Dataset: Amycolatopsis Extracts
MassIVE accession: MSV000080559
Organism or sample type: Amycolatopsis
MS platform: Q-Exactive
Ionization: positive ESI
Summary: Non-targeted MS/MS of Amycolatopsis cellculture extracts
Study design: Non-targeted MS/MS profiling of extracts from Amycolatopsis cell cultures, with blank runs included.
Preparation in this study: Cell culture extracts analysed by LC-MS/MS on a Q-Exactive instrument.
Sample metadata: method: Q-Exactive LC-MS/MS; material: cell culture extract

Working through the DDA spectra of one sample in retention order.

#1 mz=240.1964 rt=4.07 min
79.0545, 5% C6H7+ / 81.0701, 14% C6H9+ / 83.0857, 11% C6H11+ / 93.0699, 7% C7H9+ / 95.0856, 26% C7H11+ / 97.0649, 4% C6H9O+ / 97.1013, 13% C7H13+ / 107.0855, 9% C8H11+ / 109.1013, 7% C8H13+ / 110.0965, 5% C7H12N+ / 111.0804, 4% C7H11O+ / 121.1012, 17% C9H13+ / 124.1122, 7% C8H14N+ / 135.1169, 9% C10H15+ / 138.0915, 9% C8H12NO+ / 138.1279, 10% C9H16N+ / 140.1071, 4% C8H14NO+ / 152.1437, 5% C10H18N+ / 163.1484, 5% C12H19+ / 177.1638, 18% C13H21+ / 187.1486, 5% C14H19+ / 194.1541, 21% C12H20NO+ / 194.1905, 48% C13H24N+ / 195.1743, 6% C13H23O+ / 204.1751, 4% C14H22N+ / 212.2013, 7% C13H26NO+ / 222.1850, 7% C14H24NO+ / 240.1961, 100% C14H26NO2+ (precursor)
Result: Composition C14H26NO2+; not identified further. (p = 1.00).
Chance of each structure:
  14-amino-14-oxotetradecanoic acid, NC(=O)CCCCCCCCCCCCC(=O)O as [M+H-H2O]+ (in silico) 0.11
  azacyclopentadecane-2,15-dione, O=C1CCCCCCCCCCCCC(=O)N1 as [M+H]+ 0.09
  13-cyanotridecanoic acid, N#CCCCCCCCCCCCCC(=O)O as [M+H]+ 0.05
  not listed 0.75

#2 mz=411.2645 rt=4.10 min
132.0807, 15% C9H10N+ / 234.1852, 46% C15H24NO+ / 246.1850, 100% C16H24NO+ / 411.2643, 56% C25H35N2O3+ (precursor)
Result: Formula C25H34N2O3 ([M+H]+), rings plus double bonds: 10. No structure assigned.

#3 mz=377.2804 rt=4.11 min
136.1121, 6% C9H14N+ / 140.1070, 19% C8H14NO+ / 163.0992, 8% / 192.1382, 54% C12H18NO+ / 205.1700, 27% C13H21N2+ / 225.1599, 9% C12H21N2O2+ / 234.1852, 8% C15H24NO+ / 236.2009, 25% C15H26NO+ / 246.1852, 11% C16H24NO+ / 291.2064, 100% C17H27N2O2+ / 306.2055, 4% C18H28NO3+ / 319.2377, 7% C19H31N2O2+ / 320.2456, 53% C19H32N2O2+• / 377.2800, 37% C22H37N2O3+ (precursor)
Result: Ion C22H37N2O3+, likely [M+H]+ of C22H36N2O3; structure open. (p = 0.84)

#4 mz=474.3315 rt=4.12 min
128.0706, 42% C6H10NO2+ / 185.0920, 5% C8H13N2O3+ / 234.1853, 41% C15H24NO+ / 241.1548, 5% C12H21N2O3+ / 246.1852, 96% C16H24NO+ / 331.2741, 72% C21H35N2O+ / 474.3330, 100% C27H44N3O4+ (precursor)
Result: Composition C27H44N3O4+; not identified further. Likely class: Carboxylic acids and derivatives. (p = 0.96)

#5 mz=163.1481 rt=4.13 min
79.0544, 16% C6H7+ / 91.0542, 6% C7H7+ / 93.0699, 53% C7H9+ / 105.0699, 6% C8H9+ / 107.0855, 67% C8H11+ / 121.1012, 94% C9H13+ / 135.1168, 9% C10H15+ / 163.1482, 100% C12H19+ (precursor)
Result: Composition C12H19+; not identified further. (p = 1.00)

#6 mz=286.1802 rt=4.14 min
91.0544, 5% C7H7+ / 93.0699, 21% C7H9+ / 105.0699, 6% C8H9+ / 120.0808, 21% C8H10N+ / 121.1012, 47% C9H13+ / 122.0965, 25% C8H12N+ / 136.1121, 8% C9H14N+ / 137.1200, 86% / 166.0863, 14% C9H12NO2+ / 240.1747, 19% C17H22N+ / 286.1799, 100% C18H24NO2+ (precursor)
Result: Ion C18H24NO2+, likely [M+H]+ of C18H23NO2; structure open. (p = 0.75)

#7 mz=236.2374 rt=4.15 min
79.0545, 6% C6H7+ / 81.0701, 5% C6H9+ / 83.0857, 8% C6H11+ / 84.0809, 14% C5H10N+ / 93.0700, 14% C7H9+ / 95.0856, 6% C7H11+ / 96.0808, 23% C6H10N+ / 97.1013, 13% C7H13+ / 107.0856, 28% C8H11+ / 109.1013, 9% C8H13+ / 114.1278, 6% C7H16N+ / 121.1013, 27% C9H13+ / 123.1169, 8% C9H15+ / 124.1122, 40% C8H14N+ / 125.1200, 7% / 126.1278, 18% C8H16N+ / 135.1169, 42% C10H15+ / 137.1324, 3% C10H17+ / 138.1278, 7% C9H16N+ / 149.1326, 23% C11H17+ / 151.1482, 2% C11H19+ / 163.1483, 27% C12H19+ / 165.1640, 7% C12H21+ / 177.1638, 15% C13H21+ / 191.1796, 2% C14H23+ / 207.2115, 4% C15H27+ / 219.2110, 58% C16H27+ / 236.2374, 100% C16H30N+ (precursor)
Result: Composition C16H30N+; not identified further. (p = 0.99)

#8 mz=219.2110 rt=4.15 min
79.0545, 9% C6H7+ / 81.0700, 6% C6H9+ / 83.0857, 12% C6H11+ / 91.0542, 3% C7H7+ / 93.0700, 26% C7H9+ / 95.0856, 7% C7H11+ / 97.1013, 14% C7H13+ / 107.0856, 48% C8H11+ / 109.1012, 7% C8H13+ / 121.1012, 42% C9H13+ / 123.1169, 7% C9H15+ / 135.1169, 56% C10H15+ / 137.1325, 4% C10H17+ / 149.1326, 36% C11H17+ / 163.1483, 33% C12H19+ / 177.1639, 22% C13H21+ / 191.1797, 3% C14H23+ / 219.2110, 100% C16H27+ (precursor)
Result: Composition C16H27+; not identified further. (p = 1.00)

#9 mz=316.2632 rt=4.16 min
84.0809, 2% C5H10N+ / 105.0700, 33% C8H9+ / 123.1168, 1% C9H15+ / 134.0965, 3% C9H12N+ / 140.1434, 5% C9H18N+ / 176.1435, 4% C12H18N+ / 188.1435, 2% C13H18N+ / 190.1594, 2% C13H20N+ / 200.1644, 4% / 244.2060, 22% C17H26N+ / 246.1689, 2% / 260.2007, 4% C17H26NO+ / 298.2524, 4% C21H32N+ / 316.2632, 100% C21H34NO+ (precursor)
Result: Composition C21H34NO+; not identified further. (p = 0.98)

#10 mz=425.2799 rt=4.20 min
86.0966, 1% C5H12N+ / 93.0700, 2% C7H9+ / 98.0603, 2% C5H8NO+ / 105.0700, 3% C8H9+ / 107.0856, 3% C8H11+ / 116.0707, 13% C5H10NO2+ / 120.0809, 7% C8H10N+ / 121.1012, 4% C9H13+ / 131.0496, 1% C9H7O+ / 136.1122, 3% C9H14N+ / 137.1201, 2% / 163.1483, 20% C12H19+ / 178.1591, 26% C12H20N+ / 179.1660, 1% / 180.1744, 1% C12H22N+ / 192.1385, 2% C12H18NO+ / 232.2056, 2% C16H26N+ / 240.1964, 3% C14H26NO2+ / 248.2015, 3% C16H26NO+ / 252.1958, 21% C15H26NO2+ / 263.1391, 9% C14H19N2O3+ / 294.2064, 1% C17H28NO3+ / 323.2333, 2% C18H31N2O3+ / 326.2123, 2% C21H28NO2+ / 351.2273, 1% / 379.2745, 12% C25H35N2O+ / 393.3041, 2% / 425.2803, 100% C26H37N2O3+ (precursor)
Result: Composition C26H37N2O3+; not identified further. (p = 0.96)

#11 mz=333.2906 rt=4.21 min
100.1121, 11% C6H14N+ / 234.1854, 100% C15H24NO+ / 246.1853, 39% C16H24NO+ / 333.2900, 79% C21H37N2O+ (precursor)
Result: Ion C21H37N2O+, likely [M+H]+ of C21H36N2O; structure open. (p = 0.89)

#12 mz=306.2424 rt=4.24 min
136.1121, 10% C9H14N+ / 180.1748, 3% C12H22N+ / 181.1783, 2% / 192.1748, 2% C13H22N+ / 206.1907, 3% C14H24N+ / 250.1802, 36% C15H24NO2+ / 306.2429, 100% C19H32NO2+ (precursor)
Result: Composition C19H32NO2+; not identified further. (p = 0.99)

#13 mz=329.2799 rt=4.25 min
84.0810, 100% C5H10N+ / 130.0863, 13% C6H12NO2+ / 147.1129, 7% C6H15N2O2+ / 266.2477, 18% C17H32NO+ / 329.2798, 28% C18H37N2O3+ (precursor)
Result: Level 2: Lauroyl Lysine | C18H36N2O3 | [M+H]+ | CCCCCCCCCCCC(=O)NCCCCC(N)C(=O)O The spectrum does not place double bonds or branches.

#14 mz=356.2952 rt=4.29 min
105.0699, 7% C8H9+ / 240.1747, 30% C17H22N+ / 258.1851, 100% C17H24NO+ / 284.2369, 49% C20H30N+ / 356.2951, 57% C24H38NO+ (precursor)
Result: Composition C24H38NO+; not identified further. (p = 0.97)

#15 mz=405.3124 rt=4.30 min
86.0966, 2% C5H12N+ / 178.1591, 32% C12H20N+ / 234.1853, 6% C15H24NO+ / 246.1852, 12% C16H24NO+ / 331.2744, 2% C21H35N2O+ / 359.3060, 9% C23H39N2O+ / 377.2802, 8% C22H37N2O3+ / 405.3130, 100% C24H41N2O3+ (precursor)
Result: Composition C24H41N2O3+; not identified further. (p = 0.90).
Chance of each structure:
  CCCCCCCC1CC(C(=O)Nc2c(C(C)C)cccc2C(C)C)C(=O)O1 as [M+NH4]+ 0.11
  CCCCCCCCC(C)OC(=O)NC(=O)Nc1c(C(C)C)cccc1C(C)C as [M+H]+ 0.07
  CCCCCCC1CCC(C(=O)Nc2c(C(C)C)cccc2C(C)C)C(=O)O1 as [M+NH4]+ 0.04
  not listed 0.78

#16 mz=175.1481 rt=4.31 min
79.0545, 5% C6H7+ / 81.0701, 8% C6H9+ / 87.0443, 1% / 91.0542, 3% C7H7+ / 93.0700, 12% C7H9+ / 95.0856, 8% C7H11+ / 97.1011, 1% C7H13+ / 105.0700, 3% C8H9+ / 107.0856, 4% C8H11+ / 109.1013, 1% C8H13+ / 119.0855, 4% C9H11+ / 121.1012, 2% C9H13+ / 131.0856, 1% C10H11+ / 133.1013, 12% C10H13+ / 147.1168, 7% C11H15+ / 173.1324, 1% / 175.1483, 100% C13H19+ (precursor)
Result: Composition C13H19+; not identified further. (p = 1.00)

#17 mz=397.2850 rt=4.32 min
220.2062, 12% C15H26N+ / 232.2060, 100% C16H26N+ / 397.2852, 71% C25H37N2O2+ (precursor)
Result: Ion C25H37N2O2+, likely [M+H]+ of C25H36N2O2; structure open. Likely class: Carboxylic acids and derivatives. (p = 0.87)

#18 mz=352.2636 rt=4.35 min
93.0700, 3% C7H9+ / 121.0649, 45% C8H9O+ / 232.2062, 59% C16H26N+ / 352.2639, 100% C24H34NO+ (precursor)
Result: Composition C24H34NO+; not identified further. (p = 0.98)

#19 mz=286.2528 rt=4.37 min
105.0699, 13% C8H9+ / 176.1435, 32% C12H18N+ / 286.2527, 100% C20H32N+ (precursor)
Result: Composition C20H32N+; not identified further. (p = 0.99)

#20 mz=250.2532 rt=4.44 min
79.0545, 2% C6H7+ / 81.0701, 3% C6H9+ / 83.0857, 5% C6H11+ / 84.0810, 7% C5H10N+ / 93.0700, 7% C7H9+ / 95.0857, 3% C7H11+ / 96.0809, 10% C6H10N+ / 97.1012, 4% C7H13+ / 107.0856, 13% C8H11+ / 109.1012, 4% C8H13+ / 111.1169, 3% C8H15+ / 121.1013, 15% C9H13+ / 123.1170, 8% C9H15+ / 124.1122, 21% C8H14N+ / 125.1200, 3% / 126.1277, 2% C8H16N+ / 128.1432, 3% C8H18N+ / 135.1170, 17% C10H15+ / 137.1328, 2% C10H17+ / 138.1276, 4% C9H16N+ / 140.1436, 6% C9H18N+ / 149.1327, 8% C11H17+ / 151.1486, 2% C11H19+ / 163.1483, 15% C12H19+ / 177.1640, 36% C13H21+ / 194.1909, 2% C13H24N+ / 233.2267, 20% C17H29+ / 250.2531, 100% C17H32N+ (precursor)
Result: Composition C17H32N+; not identified further. (p = 0.99)

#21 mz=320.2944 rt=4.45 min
178.1592, 65% C12H20N+ / 206.1906, 3% C14H24N+ / 320.2944, 100% C21H38NO+ (precursor)
Result: Composition C21H38NO+; not identified further. (p = 0.99)

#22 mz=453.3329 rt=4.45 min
81.0700, 7% C6H9+ / 86.0966, 27% C5H12N+ / 95.0856, 9% C7H11+ / 109.1013, 13% C8H13+ / 121.1012, 5% C9H13+ / 123.1169, 12% C9H15+ / 132.1021, 17% C6H14NO2+ / 135.1170, 11% C10H15+ / 138.1280, 7% C9H16N+ / 163.1484, 48% C12H19+ / 165.1641, 41% C12H21+ / 166.1229, 7% C10H16NO+ / 186.1492, 11% C10H20NO2+ / 192.1751, 5% C13H22N+ / 194.1907, 5% C13H24N+ / 208.1697, 6% C13H22NO+ / 220.1698, 9% C14H22NO+ / 222.1857, 83% C14H24NO+ / 250.1804, 37% C15H24NO2+ / 250.2164, 11% C16H28NO+ / 266.1752, 7% C15H24NO3+ / 268.1912, 37% C15H26NO3+ / 276.2321, 100% C18H30NO+ / 304.2631, 7% C20H34NO+ / 322.2380, 34% C19H32NO3+ / 361.3212, 16% C23H41N2O+ / 407.3280, 33% C24H43N2O3+ / 453.3302, 88% C25H45N2O5+ (precursor)
Result: Ion C25H45N2O5+, likely [M+H]+ of C25H44N2O5; structure open. (p = 0.90)
